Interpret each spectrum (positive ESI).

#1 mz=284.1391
197.128:3 208.046:3 223.123:3 225.160:23 237.102:9[C15H13N2O+ (loss of CH5NO)] 242.186:19 249.102:33[C16H13N2O+ (loss of H2O + NH3)] 250.106:3 266.129:7[C16H16N3O+ (loss of H2O)] 267.113:100[C16H15N2O2+ (loss of NH3)] 268.116:10 284.139:73[C16H18N3O2+ precursor]
Assignment: The ion is C16H18N3O2+. It comes off at 2.3 min.

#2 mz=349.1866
172.112:5[C12H14N+] 173.096:6[C12H13O+] 190.122:26[C12H16NO+] 191.126:2 196.108:2[C9H14N3O2+] 197.107:1 214.118:3[C9H16N3O3+] 215.118:2[C13H15N2O+] 232.144:15[C13H18N3O+] 249.171:31[C13H21N4O+] 250.175:3 272.128:11[C16H18NO3+ (loss of CH7N3O)] 289.154:9[C16H21N2O3+ (loss of CH4N2O)] 290.139:6[C16H20NO4+ (loss of CH5N3)] 296.139:2[C17H18N3O2+ (loss of 2 H2O + NH3)] 297.123:5 314.150:15[C17H20N3O3+ (loss of H2O + NH3)] 315.134:3 315.153:2 331.176:2[C17H23N4O3+ (loss of H2O)] 332.160:5[C17H22N3O4+ (loss of NH3)] 349.187:100[C17H25N4O4+ precursor]
Assignment: C17H25N4O4+; most likely C17H24N4O4 as [M+H]+. No structure assigned. It comes off at 2.3 min.

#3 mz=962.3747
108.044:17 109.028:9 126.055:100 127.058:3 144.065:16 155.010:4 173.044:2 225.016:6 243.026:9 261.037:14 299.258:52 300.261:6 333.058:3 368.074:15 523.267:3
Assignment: Unknown. It comes off at 6.4 min.

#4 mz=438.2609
101.060:3 109.101:2 113.060:3 115.075:3 121.101:2 123.041:3 123.080:5 125.060:2 135.117:2 155.010:5[C3H8O5P+] 198.052:2 205.195:2 223.205:3 266.248:5[C17H32NO+] 297.242:100[C18H33O3+] 298.246:13
Assignment: lysophosphatidylethanolamine; LPE 15:1; C20H40NO7P; [M+H]+. It comes off at 6.6 min.

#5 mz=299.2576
103.075:1[C5H11O2+] 109.065:1[C7H9O+] 109.101:14[C8H13+] 111.044:1[C6H7O2+] 111.080:1[C7H11O+] 111.117:7[C8H15+] 121.101:1[C9H13+] 123.080:3 123.117:8[C9H15+] 125.060:1[C7H9O2+] 125.132:2[C9H17+] 135.117:1[C10H15+] 137.096:1[C9H13O+] 137.132:4[C10H17+] 149.133:2[C11H17+] 151.148:2[C11H19+] 155.107:1[C9H15O2+] 207.210:1[C15H27+ (loss of C3H8O3)] 225.221:1[C15H29O+ (loss of C3H6O2)] 243.232:8[C15H31O2+ (loss of C3H4O)] 284.258:2 299.258:100[C18H35O3+ precursor]
Assignment: The ion is C18H35O3+. It comes off at 6.8 min.

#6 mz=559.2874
155.010:19[C3H8O5P+] 299.258:100[C18H35O3+] 300.261:12
Assignment: The ion is C24H48O12P+. Class: Glycerophospholipids. It comes off at 6.9 min.

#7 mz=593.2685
109.065:2 109.101:2 113.060:4[C6H9O2+] 121.101:2 123.080:6 176.992:10[C3H7NaO5P+] 203.052:13[C6H12NaO6+] 265.008:30[C6H11NaO8P+] 283.019:79[C6H13NaO9P+] 284.023:3 306.034:2 311.258:43[C19H35O3+] 312.261:5 351.251:10[C19H36NaO4+] 357.056:4[C9H19NaO11P+] 413.206:100[C19H35NaO6P+] 414.210:13 431.217:19[C19H37NaO7P+] 575.259:11[C25H45NaO11P+ (loss of H2O)] 593.270:70[C25H47NaO12P+ precursor]
Assignment: C25H47NaO12P+; most likely C25H47O12P as [M+Na]+. No structure assigned. Class: Glycerophospholipids. It comes off at 7.0 min.

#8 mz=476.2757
113.060:3 120.966:4 123.080:3 164.008:2[C2H8NNaO4P+] 195.003:2[C3H9NaO6P+] 313.274:9[C19H37O3+] 415.222:22[C19H37NaO6P+ (loss of C2H7NO)] 416.225:2 433.233:100[C19H39NaO7P+ (loss of C2H5N)] 434.236:11 476.275:7[C21H44NNaO7P+ precursor]
Assignment: [M+Na]+ of LPE 16:0, C21H44NO7P; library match, given at the level the spectrum supports. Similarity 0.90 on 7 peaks. It comes off at 7.2 min.

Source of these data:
Species: Streptomyces sp.
Instrument: Q Exactive
Material: culture extract
Method: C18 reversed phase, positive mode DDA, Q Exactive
Medium: ISP-2 agar
Extract: methanol
Time: 14 days
Dataset: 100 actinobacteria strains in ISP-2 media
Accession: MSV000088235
